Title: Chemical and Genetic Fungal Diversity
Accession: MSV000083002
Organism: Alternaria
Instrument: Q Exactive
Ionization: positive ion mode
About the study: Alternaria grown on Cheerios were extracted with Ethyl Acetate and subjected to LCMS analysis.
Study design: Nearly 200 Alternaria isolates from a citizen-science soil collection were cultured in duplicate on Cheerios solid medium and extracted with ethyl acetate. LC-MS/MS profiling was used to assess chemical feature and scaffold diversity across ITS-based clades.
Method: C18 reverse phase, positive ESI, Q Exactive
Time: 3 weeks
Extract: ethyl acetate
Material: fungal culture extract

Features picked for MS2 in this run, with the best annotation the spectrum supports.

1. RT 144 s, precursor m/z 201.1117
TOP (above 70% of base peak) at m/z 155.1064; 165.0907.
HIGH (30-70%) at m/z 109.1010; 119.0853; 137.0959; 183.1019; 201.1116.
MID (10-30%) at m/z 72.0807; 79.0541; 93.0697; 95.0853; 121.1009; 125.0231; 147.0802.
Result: Likely formula C10H16O4 ([M+H]+, ion C10H17O4+). Confidence 0.94.
Fragment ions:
- 79.0541 C6H7+
- 93.0697 C7H9+
- 95.0853 C7H11+
- 109.1010 C8H13+
- 119.0853 C9H11+
- 121.1009 C9H13+
- 137.0959 C9H13O+
- 147.0802 C10H11O+
- 155.1064 C9H15O2+
- 165.0907 C10H13O2+
- 183.1019 C10H15O3+
- 201.1116 precursor

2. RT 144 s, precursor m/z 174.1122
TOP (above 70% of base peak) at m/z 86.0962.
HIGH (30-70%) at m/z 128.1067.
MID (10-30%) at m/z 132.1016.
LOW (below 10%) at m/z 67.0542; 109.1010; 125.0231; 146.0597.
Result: Neutral formula C8H15NO3 ([M+H]+); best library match N-acetyl-l-leucine, SMILES CC(C)CC(NC(C)=O)C(=O)O. The isomer N-Acetyl-D-allo-isoleucine (CCC(C)C(NC(C)=O)C(=O)O) fits about as well. Compound class: Organic acids and derivatives > Carboxylic acids and derivatives.
Fragment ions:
- 86.0962 C5H12N+
- 128.1067 C7H14NO+
- 132.1016 C6H14NO2+

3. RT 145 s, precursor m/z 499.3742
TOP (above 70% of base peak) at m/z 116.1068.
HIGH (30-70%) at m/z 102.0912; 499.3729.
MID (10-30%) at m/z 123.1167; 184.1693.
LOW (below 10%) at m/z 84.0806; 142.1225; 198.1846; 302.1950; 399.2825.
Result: Likely formula C27H50N2O6 ([M+H]+, ion C27H51N2O6+). Confidence 0.97.
Fragment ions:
- 84.0806 C5H10N+
- 102.0912 C5H12NO+
- 116.1068 C6H14NO+
- 123.1167 C9H15+
- 142.1225 C8H16NO+
- 184.1693 C11H22NO+
- 198.1846 C12H24NO+
- 302.1950 C15H28NO5+
- 499.3729 precursor

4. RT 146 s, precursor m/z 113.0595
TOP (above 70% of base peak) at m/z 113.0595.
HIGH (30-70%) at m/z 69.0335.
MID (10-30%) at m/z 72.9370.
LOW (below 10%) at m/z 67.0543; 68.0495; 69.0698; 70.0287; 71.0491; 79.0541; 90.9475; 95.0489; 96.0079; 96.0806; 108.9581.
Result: Ion formula C6H9O2+; adduct and structure open. Possibly formed in the source. Confidence 1.00.
Fragment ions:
- 67.0543 C5H7+
- 69.0335 C4H5O+
- 69.0698 C5H9+
- 71.0491 C4H7O+
- 95.0489 C6H7O+
- 113.0595 precursor

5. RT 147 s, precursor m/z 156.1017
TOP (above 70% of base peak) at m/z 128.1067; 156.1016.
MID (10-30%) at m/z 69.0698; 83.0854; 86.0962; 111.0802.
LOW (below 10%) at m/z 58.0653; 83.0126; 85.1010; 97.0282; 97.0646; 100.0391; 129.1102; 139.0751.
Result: Likely formula C8H13NO2 ([M+H]+, ion C8H14NO2+). Confidence 0.96.
Ranked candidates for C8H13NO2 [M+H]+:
- 9% Bemegride, CCC1(C)CC(=O)NC(=O)C1
- 9% 3-hydroxy-2-(2-methylpropyl)-1,2-dihydropyrrol-5-one, CC(C)CC1NC(=O)C=C1O
- 9% 3-butan-2-ylpyrrolidine-2,5-dione, CCC(C)C1CC(=O)NC1=O
- 73% not listed
Fragment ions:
- 58.0653 C3H8N+
- 69.0698 C5H9+
- 83.0126 C4H3O2+
- 83.0854 C6H11+
- 85.1010 C6H13+
- 86.0962 C5H12N+
- 97.0282 C5H5O2+
- 97.0646 C6H9O+
- 100.0391 C4H6NO2+
- 111.0802 C7H11O+
- 128.1067 C7H14NO+
- 139.0751 C8H11O2+
- 156.1016 precursor

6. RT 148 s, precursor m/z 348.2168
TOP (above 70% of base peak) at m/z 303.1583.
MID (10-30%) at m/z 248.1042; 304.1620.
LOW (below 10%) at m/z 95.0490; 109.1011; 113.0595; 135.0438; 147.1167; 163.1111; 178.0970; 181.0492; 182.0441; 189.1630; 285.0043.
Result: Ion formula C20H30NO4+; adduct and structure open. Confidence 0.96.
Fragment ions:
- 95.0490 C6H7O+
- 109.1011 C8H13+
- 113.0595 C6H9O2+
- 135.0438 C8H7O2+
- 147.1167 C11H15+
- 163.1111 C11H15O+
- 181.0492 C9H9O4+
- 182.0441 C8H8NO4+
- 189.1630 C14H21+
- 248.1042 C14H16O4+•
- 303.1583 C18H23O4+

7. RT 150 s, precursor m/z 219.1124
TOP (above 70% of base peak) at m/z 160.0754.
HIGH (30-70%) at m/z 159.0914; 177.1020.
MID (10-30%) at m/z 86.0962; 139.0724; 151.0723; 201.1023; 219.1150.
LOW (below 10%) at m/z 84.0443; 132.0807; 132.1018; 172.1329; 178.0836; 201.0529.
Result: Likely formula C12H14N2O2 ([M+H]+, ion C12H15N2O2+). Confidence 0.84.
Fragment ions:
- 84.0443 C4H6NO+
- 132.0807 C9H10N+
- 159.0914 C10H11N2+
- 160.0754 C10H10NO+
- 177.1020 C10H13N2O+
- 201.1023 C12H13N2O+

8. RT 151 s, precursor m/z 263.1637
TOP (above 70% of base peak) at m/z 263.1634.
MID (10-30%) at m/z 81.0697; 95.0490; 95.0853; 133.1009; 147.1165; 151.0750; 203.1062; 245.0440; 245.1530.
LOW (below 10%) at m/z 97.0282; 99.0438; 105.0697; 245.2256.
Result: Precursor ion composition C16H23O3+; no structure assigned.
Fragment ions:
- 81.0697 C6H9+
- 95.0490 C6H7O+
- 95.0853 C7H11+
- 97.0282 C5H5O2+
- 99.0438 C5H7O2+
- 105.0697 C8H9+
- 133.1009 C10H13+
- 147.1165 C11H15+
- 151.0750 C9H11O2+
- 203.1062 C13H15O2+
- 245.1530 C16H21O2+
- 263.1634 precursor

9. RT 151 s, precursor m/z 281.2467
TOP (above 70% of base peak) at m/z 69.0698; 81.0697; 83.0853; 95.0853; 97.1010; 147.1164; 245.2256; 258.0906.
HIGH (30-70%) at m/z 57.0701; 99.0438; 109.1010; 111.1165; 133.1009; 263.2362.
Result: Ion formula C18H33O2+; adduct and structure open. Confidence 1.00.
Fragment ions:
- 57.0701 C4H9+
- 69.0698 C5H9+
- 81.0697 C6H9+
- 83.0853 C6H11+
- 95.0853 C7H11+
- 97.1010 C7H13+
- 99.0438 C5H7O2+
- 109.1010 C8H13+
- 111.1165 C8H15+
- 133.1009 C10H13+
- 147.1164 C11H15+
- 245.2256 C18H29+
- 263.2362 C18H31O+

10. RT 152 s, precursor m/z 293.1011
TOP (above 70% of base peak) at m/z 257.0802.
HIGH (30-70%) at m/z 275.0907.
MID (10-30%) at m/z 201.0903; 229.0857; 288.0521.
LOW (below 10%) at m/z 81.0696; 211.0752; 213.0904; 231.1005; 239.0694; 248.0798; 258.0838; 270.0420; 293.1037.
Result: Tentative: Altenuene (C15H16O6, [M+H]+), COc1cc(O)c2c(c1)C1=CC(O)C(O)CC1(C)OC2=O, or a close isomer. (Organoheterocyclic compounds > Benzopyrans).
Fragment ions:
- 201.0903 C13H13O2+
- 211.0752 C14H11O2+
- 213.0904 C14H13O2+
- 229.0857 C14H13O3+
- 231.1005 C14H15O3+
- 239.0694 C15H11O3+
- 257.0802 C15H13O4+
- 275.0907 C15H15O5+
- 293.1037 precursor

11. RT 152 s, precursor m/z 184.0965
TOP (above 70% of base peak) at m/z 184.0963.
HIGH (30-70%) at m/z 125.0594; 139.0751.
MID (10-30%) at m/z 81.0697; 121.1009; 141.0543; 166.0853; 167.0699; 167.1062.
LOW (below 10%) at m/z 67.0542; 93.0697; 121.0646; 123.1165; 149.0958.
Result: Ion formula C9H14NO3+; adduct and structure open. Confidence 1.00.
Fragment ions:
- 67.0542 C5H7+
- 81.0697 C6H9+
- 93.0697 C7H9+
- 121.0646 C8H9O+
- 125.0594 C7H9O2+
- 139.0751 C8H11O2+
- 141.0543 C7H9O3+
- 166.0853 C9H12NO2+
- 167.0699 C9H11O3+
- 184.0963 precursor

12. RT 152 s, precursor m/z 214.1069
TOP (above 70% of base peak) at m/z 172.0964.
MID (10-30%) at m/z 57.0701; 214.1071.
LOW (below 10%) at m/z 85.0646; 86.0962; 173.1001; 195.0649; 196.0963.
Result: Ion formula C10H16NO4+; adduct and structure open. Confidence 1.00.
Fragment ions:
- 57.0701 C4H9+
- 85.0646 C5H9O+
- 86.0962 C5H12N+
- 172.0964 C8H14NO3+
- 196.0963 C10H14NO3+
- 214.1071 precursor

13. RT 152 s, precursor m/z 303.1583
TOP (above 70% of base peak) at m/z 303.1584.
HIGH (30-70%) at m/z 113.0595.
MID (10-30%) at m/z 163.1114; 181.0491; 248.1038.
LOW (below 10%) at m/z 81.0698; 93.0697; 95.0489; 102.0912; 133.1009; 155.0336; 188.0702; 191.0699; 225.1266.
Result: Ion formula C18H23O4+; adduct and structure open. Confidence 0.98.
Fragment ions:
- 81.0698 C6H9+
- 93.0697 C7H9+
- 95.0489 C6H7O+
- 113.0595 C6H9O2+
- 133.1009 C10H13+
- 155.0336 C7H7O4+
- 163.1114 C11H15O+
- 181.0491 C9H9O4+
- 191.0699 C11H11O3+
- 225.1266 C16H17O+
- 248.1038 C14H16O4+•
- 303.1584 precursor

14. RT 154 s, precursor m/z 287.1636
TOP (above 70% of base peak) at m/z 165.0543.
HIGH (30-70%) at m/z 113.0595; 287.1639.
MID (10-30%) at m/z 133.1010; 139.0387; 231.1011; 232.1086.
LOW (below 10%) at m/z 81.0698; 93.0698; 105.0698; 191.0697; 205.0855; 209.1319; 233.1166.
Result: Ion formula C18H23O3+; adduct and structure open. Confidence 0.99.
Fragment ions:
- 81.0698 C6H9+
- 93.0698 C7H9+
- 105.0698 C8H9+
- 113.0595 C6H9O2+
- 133.1010 C10H13+
- 139.0387 C7H7O3+
- 165.0543 C9H9O3+
- 191.0697 C11H11O3+
- 205.0855 C12H13O3+
- 209.1319 C16H17+
- 231.1011 C14H15O3+
- 232.1086 C14H16O3+•
- 233.1166 C14H17O3+
- 287.1639 precursor

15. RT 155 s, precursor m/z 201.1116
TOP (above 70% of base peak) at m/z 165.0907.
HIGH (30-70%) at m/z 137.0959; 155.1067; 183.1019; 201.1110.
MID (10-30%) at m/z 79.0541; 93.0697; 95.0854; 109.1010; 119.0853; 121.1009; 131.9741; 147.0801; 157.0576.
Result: Ion formula C10H17O4+; adduct and structure open. Confidence 1.00.
Fragment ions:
- 79.0541 C6H7+
- 93.0697 C7H9+
- 95.0854 C7H11+
- 109.1010 C8H13+
- 119.0853 C9H11+
- 121.1009 C9H13+
- 137.0959 C9H13O+
- 147.0801 C10H11O+
- 155.1067 C9H15O2+
- 165.0907 C10H13O2+
- 183.1019 C10H15O3+
- 201.1110 precursor

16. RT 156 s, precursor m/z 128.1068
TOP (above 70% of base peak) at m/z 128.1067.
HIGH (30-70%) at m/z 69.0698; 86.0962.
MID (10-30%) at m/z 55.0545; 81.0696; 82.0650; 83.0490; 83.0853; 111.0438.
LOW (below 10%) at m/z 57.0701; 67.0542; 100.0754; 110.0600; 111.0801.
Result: Ion formula C7H14NO+; adduct and structure open. Confidence 1.00.
Fragment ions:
- 55.0545 C4H7+
- 57.0701 C4H9+
- 67.0542 C5H7+
- 69.0698 C5H9+
- 81.0696 C6H9+
- 82.0650 C5H8N+
- 83.0490 C5H7O+
- 83.0853 C6H11+
- 86.0962 C5H12N+
- 100.0754 C5H10NO+
- 111.0801 C7H11O+
- 128.1067 precursor

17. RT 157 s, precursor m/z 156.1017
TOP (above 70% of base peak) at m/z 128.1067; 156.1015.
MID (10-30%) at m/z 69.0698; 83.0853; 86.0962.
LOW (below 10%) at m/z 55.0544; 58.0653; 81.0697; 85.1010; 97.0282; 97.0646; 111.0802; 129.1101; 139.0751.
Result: Ion formula C8H14NO2+; adduct and structure open. Confidence 1.00.
Fragment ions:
- 55.0544 C4H7+
- 58.0653 C3H8N+
- 69.0698 C5H9+
- 81.0697 C6H9+
- 83.0853 C6H11+
- 85.1010 C6H13+
- 86.0962 C5H12N+
- 97.0282 C5H5O2+
- 97.0646 C6H9O+
- 111.0802 C7H11O+
- 128.1067 C7H14NO+
- 139.0751 C8H11O2+
- 156.1015 precursor

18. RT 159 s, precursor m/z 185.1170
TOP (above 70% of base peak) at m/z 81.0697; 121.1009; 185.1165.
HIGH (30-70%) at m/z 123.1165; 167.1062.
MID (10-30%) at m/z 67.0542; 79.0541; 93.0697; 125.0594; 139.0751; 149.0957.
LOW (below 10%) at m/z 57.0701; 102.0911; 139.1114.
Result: Ion formula C10H17O3+; adduct and structure open. Confidence 1.00.
Fragment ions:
- 57.0701 C4H9+
- 67.0542 C5H7+
- 79.0541 C6H7+
- 81.0697 C6H9+
- 93.0697 C7H9+
- 121.1009 C9H13+
- 123.1165 C9H15+
- 125.0594 C7H9O2+
- 139.0751 C8H11O2+
- 139.1114 C9H15O+
- 149.0957 C10H13O+
- 167.1062 C10H15O2+
- 185.1165 precursor

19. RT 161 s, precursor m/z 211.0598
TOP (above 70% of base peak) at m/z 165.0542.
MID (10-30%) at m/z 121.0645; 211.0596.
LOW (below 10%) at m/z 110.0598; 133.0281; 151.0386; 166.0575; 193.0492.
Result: Ion formula C10H11O5+; adduct and structure open. Confidence 1.00.
Fragment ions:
- 121.0645 C8H9O+
- 133.0281 C8H5O2+
- 151.0386 C8H7O3+
- 165.0542 C9H9O3+
- 193.0492 C10H9O4+
- 211.0596 precursor

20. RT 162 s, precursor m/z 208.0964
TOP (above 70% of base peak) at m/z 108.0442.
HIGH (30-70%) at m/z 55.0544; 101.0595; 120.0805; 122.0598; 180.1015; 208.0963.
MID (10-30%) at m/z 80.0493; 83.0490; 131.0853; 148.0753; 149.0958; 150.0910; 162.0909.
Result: Ion formula C11H14NO3+; adduct and structure open. Confidence 0.99.
Fragment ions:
- 55.0544 C4H7+
- 80.0493 C5H6N+
- 83.0490 C5H7O+
- 101.0595 C5H9O2+
- 108.0442 C6H6NO+
- 120.0805 C8H10N+
- 122.0598 C7H8NO+
- 131.0853 C10H11+
- 148.0753 C9H10NO+
- 149.0958 C10H13O+
- 150.0910 C9H12NO+
- 162.0909 C10H12NO+
- 180.1015 C10H14NO2+
- 208.0963 precursor

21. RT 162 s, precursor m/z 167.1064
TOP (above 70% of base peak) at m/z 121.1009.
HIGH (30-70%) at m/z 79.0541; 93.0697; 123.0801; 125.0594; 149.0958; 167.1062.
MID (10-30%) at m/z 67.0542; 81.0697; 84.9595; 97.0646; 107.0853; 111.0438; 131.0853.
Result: Ion formula C10H15O2+; adduct and structure open. Confidence 1.00.
Fragment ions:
- 67.0542 C5H7+
- 79.0541 C6H7+
- 81.0697 C6H9+
- 93.0697 C7H9+
- 97.0646 C6H9O+
- 107.0853 C8H11+
- 111.0438 C6H7O2+
- 121.1009 C9H13+
- 123.0801 C8H11O+
- 125.0594 C7H9O2+
- 131.0853 C10H11+
- 149.0958 C10H13O+
- 167.1062 precursor

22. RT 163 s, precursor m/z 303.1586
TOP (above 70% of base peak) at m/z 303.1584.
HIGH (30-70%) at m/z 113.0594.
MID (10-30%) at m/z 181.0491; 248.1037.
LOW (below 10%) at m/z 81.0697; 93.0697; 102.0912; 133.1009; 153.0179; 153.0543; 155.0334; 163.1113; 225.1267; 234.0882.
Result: Ion formula C18H23O4+; adduct and structure open. Confidence 0.98.
Fragment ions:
- 81.0697 C6H9+
- 93.0697 C7H9+
- 113.0594 C6H9O2+
- 133.1009 C10H13+
- 153.0179 C7H5O4+
- 153.0543 C8H9O3+
- 155.0334 C7H7O4+
- 163.1113 C11H15O+
- 181.0491 C9H9O4+
- 225.1267 C16H17O+
- 248.1037 C14H16O4+•
- 303.1584 precursor

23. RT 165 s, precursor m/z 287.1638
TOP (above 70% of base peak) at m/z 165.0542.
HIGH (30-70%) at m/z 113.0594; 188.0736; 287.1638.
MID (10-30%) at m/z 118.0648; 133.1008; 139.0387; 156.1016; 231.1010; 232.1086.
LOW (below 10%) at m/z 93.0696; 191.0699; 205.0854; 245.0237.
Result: Ion formula C18H23O3+; adduct and structure open. Confidence 0.99.
Ranked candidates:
- 7% COc1cc(C2C(C)C=CC3CC=CCC32)oc(=O)c1C as [M+H]+ (in silico)
- 5% prosolanapyrone II, CC=CC=CCCCCC=Cc1cc(OC)c(CO)c(=O)o1 as [M+H-H2O]+
- 88% not listed
Fragment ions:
- 93.0696 C7H9+
- 113.0594 C6H9O2+
- 133.1008 C10H13+
- 139.0387 C7H7O3+
- 165.0542 C9H9O3+
- 191.0699 C11H11O3+
- 205.0854 C12H13O3+
- 231.1010 C14H15O3+
- 232.1086 C14H16O3+•
- 287.1638 precursor

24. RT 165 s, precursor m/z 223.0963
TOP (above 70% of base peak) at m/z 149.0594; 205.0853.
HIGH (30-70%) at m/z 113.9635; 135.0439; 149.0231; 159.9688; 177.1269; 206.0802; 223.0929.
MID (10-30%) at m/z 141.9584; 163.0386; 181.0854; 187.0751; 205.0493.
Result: Likely formula C12H14O4 ([M+H]+, ion C12H15O4+). Confidence 0.96.
Fragment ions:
- 135.0439 C8H7O2+
- 149.0231 C8H5O3+
- 149.0594 C9H9O2+
- 163.0386 C9H7O3+
- 181.0854 C10H13O3+
- 187.0751 C12H11O2+
- 205.0853 C12H13O3+

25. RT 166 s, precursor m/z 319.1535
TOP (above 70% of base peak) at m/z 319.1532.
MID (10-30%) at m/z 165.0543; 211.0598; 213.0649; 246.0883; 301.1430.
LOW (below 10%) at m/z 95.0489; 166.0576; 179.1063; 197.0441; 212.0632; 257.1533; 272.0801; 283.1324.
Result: Ion formula C18H23O5+; adduct and structure open. Confidence 0.98.
Ranked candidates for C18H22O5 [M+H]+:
- 7% Zearalenone, CC1CCCC(=O)CCCC=Cc2cc(O)cc(O)c2C(=O)O1
- 4% Laurycolactone A, CC1=CC(=O)C2(C)C1CC(=O)C1(C)C3C(=O)OC(C3C)C(O)C21
- 4% CC1(C)Oc2cc(CC(=O)O)cc(O)c2C2C=C(CO)CCC21
- 85% not listed
Fragment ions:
- 95.0489 C6H7O+
- 165.0543 C9H9O3+
- 179.1063 C11H15O2+
- 197.0441 C9H9O5+
- 211.0598 C10H11O5+
- 246.0883 C14H14O4+•
- 257.1533 C17H21O2+
- 283.1324 C18H19O3+
- 301.1430 C18H21O4+
- 319.1532 precursor

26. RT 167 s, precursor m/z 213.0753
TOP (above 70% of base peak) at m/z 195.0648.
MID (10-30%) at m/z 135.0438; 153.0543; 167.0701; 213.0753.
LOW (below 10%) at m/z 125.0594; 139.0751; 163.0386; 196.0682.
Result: Ion formula C10H13O5+; adduct and structure open. Confidence 1.00.
Fragment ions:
- 125.0594 C7H9O2+
- 135.0438 C8H7O2+
- 139.0751 C8H11O2+
- 153.0543 C8H9O3+
- 163.0386 C9H7O3+
- 167.0701 C9H11O3+
- 195.0648 C10H11O4+
- 213.0753 precursor

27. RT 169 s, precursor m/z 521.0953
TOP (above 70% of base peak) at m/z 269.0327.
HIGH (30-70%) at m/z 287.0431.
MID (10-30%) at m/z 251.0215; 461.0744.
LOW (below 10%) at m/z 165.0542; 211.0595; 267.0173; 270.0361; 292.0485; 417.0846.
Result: No annotation.

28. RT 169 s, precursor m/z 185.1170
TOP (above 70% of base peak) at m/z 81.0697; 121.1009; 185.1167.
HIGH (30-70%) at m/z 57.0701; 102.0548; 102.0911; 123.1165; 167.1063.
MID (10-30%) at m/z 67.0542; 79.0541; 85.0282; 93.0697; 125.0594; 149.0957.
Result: Likely formula C10H16O3 ([M+H]+, ion C10H17O3+). Confidence 0.92.
Fragment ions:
- 57.0701 C4H9+
- 67.0542 C5H7+
- 79.0541 C6H7+
- 81.0697 C6H9+
- 85.0282 C4H5O2+
- 93.0697 C7H9+
- 121.1009 C9H13+
- 123.1165 C9H15+
- 125.0594 C7H9O2+
- 149.0957 C10H13O+
- 167.1063 C10H15O2+
- 185.1167 precursor

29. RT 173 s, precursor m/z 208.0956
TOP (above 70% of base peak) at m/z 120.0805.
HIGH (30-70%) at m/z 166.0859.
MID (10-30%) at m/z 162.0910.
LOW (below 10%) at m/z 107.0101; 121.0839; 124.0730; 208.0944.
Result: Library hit: N-acetylphenylalanine; C11H13NO3; [M+H]+; CC(=O)NC(Cc1ccccc1)C(=O)O. (Organic acids and derivatives > Carboxylic acids and derivatives).
Fragment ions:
- 120.0805 C8H10N+ phenylalanine immonium
- 162.0910 C10H12NO+
- 166.0859 C9H12NO2+
- 208.0944 precursor

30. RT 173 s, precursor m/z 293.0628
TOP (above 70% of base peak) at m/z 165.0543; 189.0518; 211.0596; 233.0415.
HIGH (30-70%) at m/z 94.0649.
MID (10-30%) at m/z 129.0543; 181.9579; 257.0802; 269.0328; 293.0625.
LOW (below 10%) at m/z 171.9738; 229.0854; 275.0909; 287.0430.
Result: Likely formula C12H14O7 ([M+Na]+, ion C12H14NaO7+). Confidence 0.96.
Fragment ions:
- 129.0543 C6H9O3+
- 165.0543 C9H9O3+
- 189.0518 C9H10NaO3+
- 211.0596 C10H11O5+
- 233.0415 C10H10NaO5+
- 293.0625 precursor

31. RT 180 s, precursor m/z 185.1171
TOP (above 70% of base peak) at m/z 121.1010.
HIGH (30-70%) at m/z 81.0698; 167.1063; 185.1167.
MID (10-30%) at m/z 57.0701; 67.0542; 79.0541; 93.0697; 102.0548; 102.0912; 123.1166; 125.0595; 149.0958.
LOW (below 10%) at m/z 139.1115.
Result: Likely formula C10H16O3 ([M+H]+, ion C10H17O3+). Confidence 0.94.
Fragment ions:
- 57.0701 C4H9+
- 67.0542 C5H7+
- 79.0541 C6H7+
- 81.0698 C6H9+
- 93.0697 C7H9+
- 121.1010 C9H13+
- 123.1166 C9H15+
- 125.0595 C7H9O2+
- 139.1115 C9H15O+
- 149.0958 C10H13O+
- 167.1063 C10H15O2+
- 185.1167 precursor

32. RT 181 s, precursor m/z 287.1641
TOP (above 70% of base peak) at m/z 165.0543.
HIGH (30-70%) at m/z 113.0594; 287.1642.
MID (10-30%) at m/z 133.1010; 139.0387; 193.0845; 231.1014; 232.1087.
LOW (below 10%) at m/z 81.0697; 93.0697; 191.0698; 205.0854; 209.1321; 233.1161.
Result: Ion formula C18H23O3+; adduct and structure open. Confidence 0.99.
Fragment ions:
- 81.0697 C6H9+
- 93.0697 C7H9+
- 113.0594 C6H9O2+
- 133.1010 C10H13+
- 139.0387 C7H7O3+
- 165.0543 C9H9O3+
- 191.0698 C11H11O3+
- 205.0854 C12H13O3+
- 209.1321 C16H17+
- 231.1014 C14H15O3+
- 232.1087 C14H16O3+•
- 233.1161 C14H17O3+
- 287.1642 precursor

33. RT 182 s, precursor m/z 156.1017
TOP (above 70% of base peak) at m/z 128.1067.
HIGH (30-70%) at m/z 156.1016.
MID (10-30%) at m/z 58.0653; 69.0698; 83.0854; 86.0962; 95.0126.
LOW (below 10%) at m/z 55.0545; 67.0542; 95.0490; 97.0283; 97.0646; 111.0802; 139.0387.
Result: Level 3: C8H13NO2 | [M+H]+ | Bemegride or isomer | CCC1(C)CC(=O)NC(=O)C1. (Organoheterocyclic compounds / Piperidines).
Fragment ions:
- 55.0545 C4H7+
- 67.0542 C5H7+
- 69.0698 C5H9+
- 83.0854 C6H11+
- 86.0962 C5H12N+
- 97.0646 C6H9O+
- 111.0802 C7H11O+
- 128.1067 C7H14NO+
- 156.1016 precursor
